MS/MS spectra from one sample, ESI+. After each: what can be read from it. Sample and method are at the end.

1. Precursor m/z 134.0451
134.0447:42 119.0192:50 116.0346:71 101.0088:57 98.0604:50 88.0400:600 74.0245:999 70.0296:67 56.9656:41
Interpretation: Best structure, with high confidence: Aspartic acid, NC(CC(=O)O)C(=O)O (C4H7NO4, [M+H]+). Likely class: Carboxylic acids and derivatives. Confidence 0.94. CE 27.5.
Peaks: m/z 70.0296 C3H4NO+; m/z 74.0245 C2H4NO2+; m/z 88.0400 C3H6NO2+; m/z 116.0346 C4H6NO3+; m/z 134.0447 C4H8NO4+ precursor
Possible structures for C4H7NO4 [M+H]+ (probability): Aspartic acid, NC(CC(=O)O)C(=O)O, p=94%; not listed, p=6%

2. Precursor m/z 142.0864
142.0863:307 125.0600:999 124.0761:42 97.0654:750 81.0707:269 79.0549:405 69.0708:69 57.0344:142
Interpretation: Composition C7H12NO2+; not identified further. Confidence 0.99. CE 27.5.
Peaks: m/z 57.0344 C3H5O+; m/z 69.0708 C5H9+; m/z 79.0549 C6H7+; m/z 81.0707 C6H9+; m/z 97.0654 C6H9O+; m/z 124.0761 C7H10NO+; m/z 125.0600 C7H9O2+; m/z 142.0863 C7H12NO2+ precursor

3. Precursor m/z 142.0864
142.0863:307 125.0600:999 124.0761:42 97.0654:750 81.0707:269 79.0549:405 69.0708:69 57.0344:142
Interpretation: Composition C7H12NO2+; not identified further. Confidence 0.99. CE 27.5.
Peaks: m/z 57.0344 C3H5O+; m/z 69.0708 C5H9+; m/z 79.0549 C6H7+; m/z 81.0707 C6H9+; m/z 97.0654 C6H9O+; m/z 124.0761 C7H10NO+; m/z 125.0600 C7H9O2+; m/z 142.0863 C7H12NO2+ precursor

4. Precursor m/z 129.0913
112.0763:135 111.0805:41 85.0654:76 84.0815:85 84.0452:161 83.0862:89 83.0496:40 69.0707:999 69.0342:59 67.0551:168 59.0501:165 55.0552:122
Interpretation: Likely formula C7H12O2 ([M+H]+, ion C7H13O2+). Confidence 0.94. CE 27.5.
Peaks: m/z 55.0552 C4H7+; m/z 59.0501 C3H7O+; m/z 67.0551 C5H7+; m/z 69.0342 C4H5O+; m/z 69.0707 C5H9+; m/z 83.0496 C5H7O+; m/z 83.0862 C6H11+; m/z 85.0654 C5H9O+; m/z 111.0805 C7H11O+
Possible structures for C7H12O2 [M+H]+ (probability): Methyl (Z)-3-hexenoate, CCC=CCC(=O)OC, p=10%; not listed, p=90%

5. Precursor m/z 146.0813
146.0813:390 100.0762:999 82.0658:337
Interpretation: Likely formula C6H11NO3 ([M+H]+, ion C6H12NO3+). Confidence 0.99. CE 27.5.
Peaks: m/z 82.0658 C5H8N+; m/z 100.0762 C5H10NO+; m/z 146.0813 C6H12NO3+ precursor
Possible structures for C6H11NO3 [M+H]+ (probability): CN1CC(O)CC1C(=O)O, p=30%; O=C(O)C1CCC(O)CN1, p=9%; not listed, p=61%

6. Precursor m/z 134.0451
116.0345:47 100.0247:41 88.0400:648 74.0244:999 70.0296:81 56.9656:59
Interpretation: Best structure, with high confidence: Aspartic acid, NC(CC(=O)O)C(=O)O (C4H7NO4, [M+H]+). Confidence 0.97. CE 27.5.
Peaks: m/z 70.0296 C3H4NO+; m/z 74.0244 C2H4NO2+; m/z 88.0400 C3H6NO2+; m/z 116.0345 C4H6NO3+
Possible structures for C4H7NO4 [M+H]+ (probability): Aspartic acid, NC(CC(=O)O)C(=O)O, p=97%; not listed, p=3%

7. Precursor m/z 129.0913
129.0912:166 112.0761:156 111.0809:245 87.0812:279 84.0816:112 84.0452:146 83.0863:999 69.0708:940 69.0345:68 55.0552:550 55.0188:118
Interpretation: [M+H]+, C7H12O2, CCCC1CCC(=O)O1, 5-propyloxolan-2-one [level 2] A positional isomer or stereoisomer could give the same spectrum. Compound class: Lactones. CE 27.5.
Peaks: m/z 55.0188 C3H3O+; m/z 55.0552 C4H7+; m/z 69.0708 C5H9+; m/z 83.0863 C6H11+; m/z 87.0812 C5H11O+; m/z 111.0809 C7H11O+; m/z 129.0912 C7H13O2+ precursor

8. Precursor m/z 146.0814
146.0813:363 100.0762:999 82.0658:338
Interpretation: Likely formula C6H11NO3 ([M+H]+, ion C6H12NO3+). Likely class: Carboxylic acids and derivatives. Confidence 0.99. CE 27.5.
Peaks: m/z 82.0658 C5H8N+; m/z 100.0762 C5H10NO+; m/z 146.0813 C6H12NO3+ precursor
Possible structures for C6H11NO3 [M+H]+ (probability): CN1CC(O)CC1C(=O)O, p=30%; O=C(O)C1CCC(O)CN1, p=9%; not listed, p=61%

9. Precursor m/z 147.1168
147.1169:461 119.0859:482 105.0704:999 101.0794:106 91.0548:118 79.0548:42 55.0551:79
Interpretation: Composition C11H15+; not identified further. Confidence 1.00. CE 27.5.
Peaks: m/z 55.0551 C4H7+; m/z 79.0548 C6H7+; m/z 91.0548 C7H7+; m/z 105.0704 C8H9+; m/z 119.0859 C9H11+; m/z 147.1169 C11H15+ precursor

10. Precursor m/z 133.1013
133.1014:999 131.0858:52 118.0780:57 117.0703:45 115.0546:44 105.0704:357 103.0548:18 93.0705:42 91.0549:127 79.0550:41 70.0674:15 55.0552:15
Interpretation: Composition C10H13+; not identified further. Likely class: Benzene and substituted derivatives. Confidence 1.00. CE 27.5.
Peaks: m/z 55.0552 C4H7+; m/z 79.0550 C6H7+; m/z 91.0549 C7H7+; m/z 93.0705 C7H9+; m/z 103.0548 C8H7+; m/z 105.0704 C8H9+; m/z 117.0703 C9H9+; m/z 118.0780 C9H10+•; m/z 133.1014 C10H13+ precursor

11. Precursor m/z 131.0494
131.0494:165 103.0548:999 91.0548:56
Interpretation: Composition C9H7O+; not identified further. Confidence 1.00. CE 27.5.
Peaks: m/z 103.0548 C8H7+; m/z 131.0494 C9H7O+ precursor
Possible structures for C9H8O2 [M+H-H2O]+ (probability): Cinnamic acid, O=C(O)C=Cc1ccccc1, p=30%; not listed, p=70%

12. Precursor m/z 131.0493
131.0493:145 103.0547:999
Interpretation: Composition C9H7O+; not identified further. Confidence 1.00. CE 27.5.
Peaks: m/z 103.0547 C8H7+; m/z 131.0493 C9H7O+ precursor

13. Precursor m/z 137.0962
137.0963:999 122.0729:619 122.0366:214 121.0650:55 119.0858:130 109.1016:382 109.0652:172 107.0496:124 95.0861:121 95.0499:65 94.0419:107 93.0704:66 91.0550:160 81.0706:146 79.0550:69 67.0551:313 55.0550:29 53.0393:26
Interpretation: Likely formula C9H12O ([M+H]+, ion C9H13O+). Confidence 0.97. CE 27.5.
Peaks: m/z 53.0393 C4H5+; m/z 55.0550 C4H7+; m/z 67.0551 C5H7+; m/z 79.0550 C6H7+; m/z 81.0706 C6H9+; m/z 91.0550 C7H7+; m/z 93.0704 C7H9+; m/z 94.0419 C6H6O+•; m/z 95.0499 C6H7O+; m/z 95.0861 C7H11+; m/z 107.0496 C7H7O+; m/z 109.0652 C7H9O+; m/z 109.1016 C8H13+; m/z 119.0858 C9H11+; m/z 121.0650 C8H9O+; m/z 122.0729 C8H10O+•; m/z 137.0963 C9H13O+ precursor
Possible structures for C9H12O [M+H]+ (probability): Mesitol, Cc1cc(C)c(O)c(C)c1, p=40%; 2,4,4-trimethylcyclohexa-2,5-dien-1-one, CC1=CC(C)(C)C=CC1=O, p=20%; 2,3,6-Trimethylphenol, Cc1ccc(C)c(O)c1C, p=6%; 3,4,5-trimethylphenol, Cc1cc(O)cc(C)c1C, p=5%; 2,3,5-trimethylphenol, Cc1cc(C)c(C)c(O)c1, p=4%; not listed, p=25%

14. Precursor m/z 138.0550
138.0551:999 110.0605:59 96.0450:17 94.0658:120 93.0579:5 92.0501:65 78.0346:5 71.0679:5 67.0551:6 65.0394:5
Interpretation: Composition C7H8NO2+; not identified further. Likely class: Pyridines and derivatives. Confidence 1.00. CE 27.5.
Peaks: m/z 65.0394 C5H5+; m/z 67.0551 C5H7+; m/z 78.0346 C5H4N+; m/z 92.0501 C6H6N+; m/z 94.0658 C6H8N+; m/z 96.0450 C5H6NO+; m/z 110.0605 C6H8NO+; m/z 138.0551 C7H8NO2+ precursor

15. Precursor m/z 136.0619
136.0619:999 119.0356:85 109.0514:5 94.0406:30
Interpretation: Composition C5H6N5+; not identified further. Confidence 1.00. CE 27.5.
Peaks: m/z 94.0406 C4H4N3+; m/z 109.0514 C4H5N4+; m/z 119.0356 C5H3N4+; m/z 136.0619 C5H6N5+ precursor

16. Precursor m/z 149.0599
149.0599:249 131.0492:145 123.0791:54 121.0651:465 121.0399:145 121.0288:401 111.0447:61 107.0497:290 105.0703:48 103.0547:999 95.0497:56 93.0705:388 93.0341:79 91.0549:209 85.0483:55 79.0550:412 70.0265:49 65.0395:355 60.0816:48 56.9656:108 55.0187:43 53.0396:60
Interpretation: Composition C9H9O2+; not identified further. Confidence 1.00. CE 27.5.
Peaks: m/z 53.0396 C4H5+; m/z 55.0187 C3H3O+; m/z 65.0395 C5H5+; m/z 79.0550 C6H7+; m/z 91.0549 C7H7+; m/z 93.0341 C6H5O+; m/z 93.0705 C7H9+; m/z 95.0497 C6H7O+; m/z 103.0547 C8H7+; m/z 105.0703 C8H9+; m/z 107.0497 C7H7O+; m/z 111.0447 C6H7O2+; m/z 121.0288 C7H5O2+; m/z 121.0651 C8H9O+; m/z 131.0492 C9H7O+; m/z 149.0599 C9H9O2+ precursor

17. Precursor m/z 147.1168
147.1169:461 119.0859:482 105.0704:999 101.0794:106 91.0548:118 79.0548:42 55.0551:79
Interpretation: Composition C11H15+; not identified further. Confidence 1.00. CE 27.5.
Peaks: m/z 55.0551 C4H7+; m/z 79.0548 C6H7+; m/z 91.0548 C7H7+; m/z 105.0704 C8H9+; m/z 119.0859 C9H11+; m/z 147.1169 C11H15+ precursor

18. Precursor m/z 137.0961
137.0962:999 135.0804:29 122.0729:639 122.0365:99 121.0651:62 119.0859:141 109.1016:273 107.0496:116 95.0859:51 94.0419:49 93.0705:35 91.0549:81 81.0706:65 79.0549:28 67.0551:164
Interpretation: Composition C9H13O+; not identified further. Confidence 1.00. CE 27.5.
Peaks: m/z 67.0551 C5H7+; m/z 79.0549 C6H7+; m/z 81.0706 C6H9+; m/z 91.0549 C7H7+; m/z 93.0705 C7H9+; m/z 95.0859 C7H11+; m/z 107.0496 C7H7O+; m/z 109.1016 C8H13+; m/z 119.0859 C9H11+; m/z 121.0651 C8H9O+; m/z 122.0729 C8H10O+•; m/z 137.0962 C9H13O+ precursor

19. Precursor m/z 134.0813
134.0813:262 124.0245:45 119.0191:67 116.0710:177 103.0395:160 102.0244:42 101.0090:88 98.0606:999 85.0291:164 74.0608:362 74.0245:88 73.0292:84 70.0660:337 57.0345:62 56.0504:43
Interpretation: Likely formula C5H11NO3 ([M+H]+, ion C5H12NO3+). Confidence 0.94. CE 27.5.
Peaks: m/z 56.0504 C3H6N+; m/z 57.0345 C3H5O+; m/z 70.0660 C4H8N+; m/z 73.0292 C3H5O2+; m/z 74.0245 C2H4NO2+; m/z 74.0608 C3H8NO+; m/z 85.0291 C4H5O2+; m/z 98.0606 C5H8NO+; m/z 103.0395 C4H7O3+; m/z 116.0710 C5H10NO2+; m/z 134.0813 C5H12NO3+ precursor

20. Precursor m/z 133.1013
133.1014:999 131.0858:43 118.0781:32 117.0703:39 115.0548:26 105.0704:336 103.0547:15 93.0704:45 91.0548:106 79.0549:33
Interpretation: Composition C10H13+; not identified further. Confidence 1.00. CE 27.5.
Peaks: m/z 79.0549 C6H7+; m/z 91.0548 C7H7+; m/z 93.0704 C7H9+; m/z 103.0547 C8H7+; m/z 105.0704 C8H9+; m/z 117.0703 C9H9+; m/z 133.1014 C10H13+ precursor

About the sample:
Source given for the study: Melia azedarach
MS platform: Q Exactive
Project: Reference metabolome of Melia azedarach, several tissues, redundant spectra removed
